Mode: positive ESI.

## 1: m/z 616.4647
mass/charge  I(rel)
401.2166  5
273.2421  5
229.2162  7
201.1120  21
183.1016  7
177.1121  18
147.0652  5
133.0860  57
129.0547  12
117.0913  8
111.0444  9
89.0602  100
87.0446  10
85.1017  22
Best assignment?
Ion C30H66NO11+, likely [M+NH4]+ of C30H62O11; structure open. Confidence 0.94. Eluted at 5.2 min.
Peak assignments: 273.2421 = C16H33O3+; 229.2162 = C14H29O2+; 201.1120 = C10H17O4+; 183.1016 = C10H15O3+; 177.1121 = C8H17O4+; 147.0652 = C6H11O4+; 133.0860 = C6H13O3+; 129.0547 = C6H9O3+; 117.0913 = C6H13O2+; 111.0444 = C6H7O2+; 89.0602 = C4H9O2+; 87.0446 = C4H7O2+; 85.1017 = C6H13+
Structure candidates for C30H62O11 [M+NH4]+, most likely first: CCCCCCCCCCOCCOCCOCCOCCOCCOCCOCCOCCOCCOCCO 0.46; something else 0.54

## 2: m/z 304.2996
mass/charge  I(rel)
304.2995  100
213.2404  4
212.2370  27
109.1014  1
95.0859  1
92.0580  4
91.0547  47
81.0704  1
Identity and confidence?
Ion formula C21H38N+; adduct and structure open. Confidence 1.00. Eluted at 5.2 min.
Peak assignments: 304.2995 = C21H38N+ precursor; 212.2370 = C14H30N+ loss of C7H8; 91.0547 = C7H7+

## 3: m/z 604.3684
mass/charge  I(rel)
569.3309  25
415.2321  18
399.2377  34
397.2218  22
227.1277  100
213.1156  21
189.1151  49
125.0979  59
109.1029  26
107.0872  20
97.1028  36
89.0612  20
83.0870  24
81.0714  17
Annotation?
Ion formula C30H54NO11+; adduct and structure open. Confidence 0.98. Eluted at 5.0 min.
Peak assignments: 569.3309 = C30H49O10+ loss of H2O + NH3; 415.2321 = C21H35O8+; 399.2377 = C21H35O7+; 397.2218 = C21H33O7+; 227.1277 = C12H19O4+; 213.1156 = C14H15NO+•; 189.1151 = C12H15NO+•

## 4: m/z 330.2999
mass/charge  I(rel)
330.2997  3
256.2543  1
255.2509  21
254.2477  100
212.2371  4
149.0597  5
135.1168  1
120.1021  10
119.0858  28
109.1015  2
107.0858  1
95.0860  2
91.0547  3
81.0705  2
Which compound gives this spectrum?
Ion C19H40NO3+, likely [M+H]+ of C19H39NO3; structure open. Confidence 0.96. Eluted at 5.4 min.
Peak assignments: 330.2997 = C19H40NO3+ precursor; 254.2477 = C16H32NO+ loss of C3H8O2; 212.2371 = C14H30N+; 120.1021 = C5H14NO2+; 119.0858 = C9H11+

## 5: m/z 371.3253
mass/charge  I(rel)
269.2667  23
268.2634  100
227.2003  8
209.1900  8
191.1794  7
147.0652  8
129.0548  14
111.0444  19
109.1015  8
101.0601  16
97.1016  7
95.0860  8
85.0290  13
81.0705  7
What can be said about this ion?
Ion formula C21H43N2O3+; adduct and structure open. Confidence 1.00. Eluted at 5.1 min.
Peak assignments: 268.2634 = C17H34NO+; 227.2003 = C14H27O2+; 209.1900 = C14H25O+; 191.1794 = C14H23+; 129.0548 = C6H9O3+; 111.0444 = C6H7O2+; 109.1015 = C8H13+; 101.0601 = C5H9O2+; 97.1016 = C7H13+; 95.0860 = C7H11+; 85.0290 = C4H5O2+; 81.0705 = C6H9+

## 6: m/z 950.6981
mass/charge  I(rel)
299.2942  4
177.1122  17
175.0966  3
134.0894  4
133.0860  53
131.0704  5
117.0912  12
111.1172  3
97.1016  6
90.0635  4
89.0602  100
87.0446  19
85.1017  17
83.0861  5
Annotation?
Ion C47H100NO17+, likely [M+NH4]+ of C47H96O17; structure open. Confidence 0.96. Eluted at 5.8 min.
Peak assignments: 299.2942 = C19H39O2+; 177.1122 = C8H17O4+; 133.0860 = C6H13O3+; 131.0704 = C6H11O3+; 117.0912 = C6H13O2+; 97.1016 = C7H13+; 89.0602 = C4H9O2+; 87.0446 = C4H7O2+; 85.1017 = C6H13+; 83.0861 = C6H11+
Structure candidates for C47H96O17 [M+NH4]+, most likely first: CCCCCCCCCCCCCCCOCCOCCOCCOCCOCCOCCOCCOCCOCCOCCOCCOCCOCCOCCOCCOCCO 0.29; something else 0.71

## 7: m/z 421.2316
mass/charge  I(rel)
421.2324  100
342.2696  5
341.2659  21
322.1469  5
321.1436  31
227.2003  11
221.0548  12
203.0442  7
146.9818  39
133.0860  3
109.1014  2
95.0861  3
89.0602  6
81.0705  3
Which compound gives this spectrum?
Formula C18H39O7P, ion [M+Na]+. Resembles Tri(butoxyethyl)phosphate (O(CCCC)CCOP(=O)(OCCOCCCC)OCCOCCCC) but not peak for peak; possibly an isomer. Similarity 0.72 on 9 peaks. Eluted at 5.4 min.
Peak assignments: 421.2324 = C18H39NaO7P+ precursor; 321.1436 = C12H27NaO6P+; 221.0548 = C6H15NaO5P+; 203.0442 = C6H13NaO4P+; 146.9818 = C2H5NaO4P+

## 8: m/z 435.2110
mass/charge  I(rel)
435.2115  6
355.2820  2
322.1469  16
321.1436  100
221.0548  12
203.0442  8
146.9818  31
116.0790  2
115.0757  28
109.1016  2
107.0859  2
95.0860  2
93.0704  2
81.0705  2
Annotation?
Ion C18H37NaO8P+, likely [M+Na]+ of C18H37O8P; structure open. Confidence 0.96. Eluted at 5.2 min.
Peak assignments: 435.2115 = C18H37NaO8P+ precursor; 321.1436 = C12H27NaO6P+; 221.0548 = C6H15NaO5P+; 203.0442 = C6H13NaO4P+; 146.9818 = C2H5NaO4P+; 115.0757 = C6H11O2+
Structure candidates for C18H37O8P [M+Na]+, most likely first: bis(2-butoxyethyl) 2-(4-oxobutoxy)ethyl phosphate, CCCCOCCOP(=O)(OCCOCCCC)OCCOCCCC=O 0.11; CCCCOCCOP(=O)(OCCOCCCC)OCCOC(=O)CCC (in silico) 0.08; CCCCOCCOP(=O)(OCCOCCCC)OCCOC(=O)C(C)C (in silico) 0.03; something else 0.78

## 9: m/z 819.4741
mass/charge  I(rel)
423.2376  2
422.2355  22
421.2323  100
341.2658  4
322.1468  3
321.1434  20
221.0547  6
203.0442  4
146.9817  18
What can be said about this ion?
Ion formula C36H78NaO14P2+; adduct and structure open. Confidence 0.99. Eluted at 5.3 min.
Peak assignments: 421.2323 = C18H39NaO7P+; 341.2658 = C18H38NaO4+; 321.1434 = C12H27NaO6P+; 221.0547 = C6H15NaO5P+

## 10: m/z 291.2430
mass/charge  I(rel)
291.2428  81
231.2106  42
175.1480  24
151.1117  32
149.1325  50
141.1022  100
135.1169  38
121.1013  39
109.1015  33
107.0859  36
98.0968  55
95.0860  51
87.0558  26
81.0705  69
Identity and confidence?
Best ion formula, uncertain: C18H31N2O+. Confidence 0.89. Eluted at 5.1 min.
Peak assignments: 291.2428 = C18H31N2O+ precursor; 231.2106 = C17H27+ loss of CH4N2O; 175.1480 = C13H19+; 151.1117 = C10H15O+; 149.1325 = C11H17+; 141.1022 = C7H13N2O+; 135.1169 = C10H15+; 121.1013 = C9H13+; 109.1015 = C8H13+; 107.0859 = C8H11+; 98.0968 = C6H12N+; 95.0860 = C7H11+; 87.0558 = C3H7N2O+; 81.0705 = C6H9+

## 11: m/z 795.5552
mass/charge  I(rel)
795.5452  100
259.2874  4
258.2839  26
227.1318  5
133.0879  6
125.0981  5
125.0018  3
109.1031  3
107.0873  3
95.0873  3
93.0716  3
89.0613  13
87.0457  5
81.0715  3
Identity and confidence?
No annotation. Eluted at 5.2 min.

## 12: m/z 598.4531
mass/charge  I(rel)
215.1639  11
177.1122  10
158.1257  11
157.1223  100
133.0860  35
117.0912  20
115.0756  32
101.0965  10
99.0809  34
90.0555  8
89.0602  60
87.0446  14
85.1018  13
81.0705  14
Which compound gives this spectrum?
Ion formula C30H64NO10+; adduct and structure open. This ion alone may not settle the call. Confidence 0.90. Eluted at 5.2 min.
Peak assignments: 215.1639 = C12H23O3+; 177.1122 = C8H17O4+; 157.1223 = C9H17O2+; 133.0860 = C6H13O3+; 117.0912 = C6H13O2+; 115.0756 = C6H11O2+; 101.0965 = C6H13O+; 99.0809 = C6H11O+; 90.0555 = C3H8NO2+; 89.0602 = C4H9O2+; 87.0446 = C4H7O2+; 85.1018 = C6H13+; 81.0705 = C6H9+

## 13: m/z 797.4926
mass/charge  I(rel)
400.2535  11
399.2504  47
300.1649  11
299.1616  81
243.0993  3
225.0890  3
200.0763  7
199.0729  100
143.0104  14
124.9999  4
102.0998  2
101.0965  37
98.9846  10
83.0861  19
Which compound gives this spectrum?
Ion formula C36H79O14P2+; adduct and structure open. Confidence 0.93. Eluted at 5.3 min.
Peak assignments: 399.2504 = C18H40O7P+; 299.1616 = C12H28O6P+; 199.0729 = C6H16O5P+; 143.0104 = C2H8O5P+; 101.0965 = C6H13O+; 98.9846 = H4O4P+; 83.0861 = C6H11+
Structure candidates for C18H39O7P [2M+H]+, most likely first: Tri(butoxyethyl)phosphate, CCCCOCCOP(=O)(OCCOCCCC)OCCOCCCC 0.30; something else 0.70

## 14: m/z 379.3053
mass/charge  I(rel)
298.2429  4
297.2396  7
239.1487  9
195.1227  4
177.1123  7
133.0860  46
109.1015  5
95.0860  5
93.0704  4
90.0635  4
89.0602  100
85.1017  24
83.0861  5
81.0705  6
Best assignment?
Ion formula C20H43O6+; adduct and structure open. Confidence 1.00. Eluted at 5.3 min.
Peak assignments: 239.1487 = C10H23O6+; 195.1227 = C8H19O5+; 177.1123 = C8H17O4+; 133.0860 = C6H13O3+; 109.1015 = C8H13+; 95.0860 = C7H11+; 93.0704 = C7H9+; 89.0602 = C4H9O2+; 85.1017 = C6H13+; 83.0861 = C6H11+; 81.0705 = C6H9+

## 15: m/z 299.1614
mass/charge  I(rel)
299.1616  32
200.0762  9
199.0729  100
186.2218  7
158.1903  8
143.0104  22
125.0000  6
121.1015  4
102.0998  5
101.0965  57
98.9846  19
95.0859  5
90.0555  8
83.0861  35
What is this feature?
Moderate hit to Bis(2-butoxyethyl) hydrogen phosphate, CCCCOCCOP(=O)(O)OCCOCCCC; C12H27O6P as [M+H]+. The formula is firmer than the structure. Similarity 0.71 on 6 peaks. Co-elutes with scan 13, which gives this ion as a fragment: possibly formed in the source. Eluted at 5.3 min.
Peak assignments: 299.1616 = C12H28O6P+ precursor; 199.0729 = C6H16O5P+; 143.0104 = C2H8O5P+; 101.0965 = C6H13O+; 98.9846 = H4O4P+; 83.0861 = C6H11+

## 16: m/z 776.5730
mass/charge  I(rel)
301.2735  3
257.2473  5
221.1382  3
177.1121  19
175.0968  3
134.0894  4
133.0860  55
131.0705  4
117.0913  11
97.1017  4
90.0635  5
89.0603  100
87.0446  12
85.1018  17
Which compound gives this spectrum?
Ion C38H82NO14+, likely [M+NH4]+ of C38H78O14; structure open. Class: Organooxygen compounds. Confidence 0.91. Eluted at 5.5 min.
Peak assignments: 257.2473 = C16H33O2+; 177.1121 = C8H17O4+; 133.0860 = C6H13O3+; 131.0705 = C6H11O3+; 117.0913 = C6H13O2+; 97.1017 = C7H13+; 89.0603 = C4H9O2+; 87.0446 = C4H7O2+; 85.1018 = C6H13+
Structure candidates for C38H78O14 [M+NH4]+, most likely first: CCCCCCCCCCCCOCCOCCOCCOCCOCCOCCOCCOCCOCCOCCOCCOCCOCCO 0.30; something else 0.70

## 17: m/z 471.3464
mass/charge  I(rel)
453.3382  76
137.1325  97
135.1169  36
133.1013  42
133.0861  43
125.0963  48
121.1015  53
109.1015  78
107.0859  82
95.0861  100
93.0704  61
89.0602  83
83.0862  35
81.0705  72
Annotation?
Tentative: 11-Keto-beta-boswellic acid (C30H46O4, [M+H]+), CC1CCC2(C)CCC3(C)C(=CC(=O)C4C5(C)CCC(O)C(C)(C(=O)O)C5CCC43C)C2C1C, or a close isomer. Alternative with the same formula: Enoxolone (CC1(C(=O)O)CCC2(C)CCC3(C)C(=C2C1)CC(=O)C1C2(C)CCC(O)C(C)(C)C2CCC13C). Eluted at 5.1 min.
Peak assignments: 453.3382 = C30H45O3+ loss of H2O; 137.1325 = C10H17+; 135.1169 = C10H15+; 133.1013 = C10H13+; 121.1015 = C9H13+; 109.1015 = C8H13+; 107.0859 = C8H11+; 95.0861 = C7H11+; 93.0704 = C7H9+; 83.0862 = C6H11+; 81.0705 = C6H9+

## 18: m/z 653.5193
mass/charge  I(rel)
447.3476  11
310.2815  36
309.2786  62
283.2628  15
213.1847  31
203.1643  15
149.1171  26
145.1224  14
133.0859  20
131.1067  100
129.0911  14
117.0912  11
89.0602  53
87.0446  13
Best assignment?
Ion formula C35H73O10+; adduct and structure open. This ion alone may not settle the call. Confidence 0.91. Eluted at 5.9 min.
Peak assignments: 309.2786 = C20H37O2+; 283.2628 = C18H35O2+; 213.1847 = C13H25O2+; 203.1643 = C11H23O3+; 149.1171 = C7H17O3+; 145.1224 = C8H17O2+; 131.1067 = C7H15O2+; 129.0911 = C7H13O2+; 117.0912 = C6H13O2+; 87.0446 = C4H7O2+

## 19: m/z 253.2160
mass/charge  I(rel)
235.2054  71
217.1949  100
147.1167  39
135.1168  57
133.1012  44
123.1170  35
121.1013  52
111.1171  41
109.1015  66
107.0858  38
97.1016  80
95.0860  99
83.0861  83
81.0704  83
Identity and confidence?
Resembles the [M+H]+ spectrum of FA 18:2 (m/z 281.2475); the precursor differs by -C2H4. That gives C16H28O2 ([M+H]+). Most simply C2H4 fewer (chain two carbons shorter), position undetermined. The formula is firmer than the structure. Eluted at 5.2 min.
Peak assignments: 235.2054 = C16H27O+ loss of H2O; 217.1949 = C16H25+ loss of 2 H2O; 135.1168 = C10H15+; 133.1012 = C10H13+; 123.1170 = C9H15+; 121.1013 = C9H13+; 111.1171 = C8H15+; 109.1015 = C8H13+; 107.0858 = C8H11+; 97.1016 = C7H13+; 95.0860 = C7H11+; 83.0861 = C6H11+; 81.0704 = C6H9+

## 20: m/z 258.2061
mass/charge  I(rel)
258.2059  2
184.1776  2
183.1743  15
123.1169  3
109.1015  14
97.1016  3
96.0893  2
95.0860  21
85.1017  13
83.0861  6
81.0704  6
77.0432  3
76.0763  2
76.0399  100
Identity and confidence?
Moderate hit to N-Lauroylglycine, CCCCCCCCCCCC(=O)NCC(=O)O; C14H27NO3 as [M+H]+. The formula is firmer than the structure. Chain, branch and double-bond positions are not determined. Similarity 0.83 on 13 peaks. Eluted at 5.0 min.
Peak assignments: 258.2059 = C14H28NO3+ precursor; 183.1743 = C12H23O+ loss of C2H5NO2; 123.1169 = C9H15+; 109.1015 = C8H13+; 97.1016 = C7H13+; 95.0860 = C7H11+; 85.1017 = C6H13+; 83.0861 = C6H11+; 81.0704 = C6H9+; 76.0399 = C2H6NO2+

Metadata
Listed for the study as a whole: Homo sapiens, environmental samples
Mass spectrometer: Orbitrap (Q-Exactive)
Preparation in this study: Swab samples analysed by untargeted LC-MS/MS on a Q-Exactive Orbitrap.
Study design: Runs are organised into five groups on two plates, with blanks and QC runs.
Material: swab
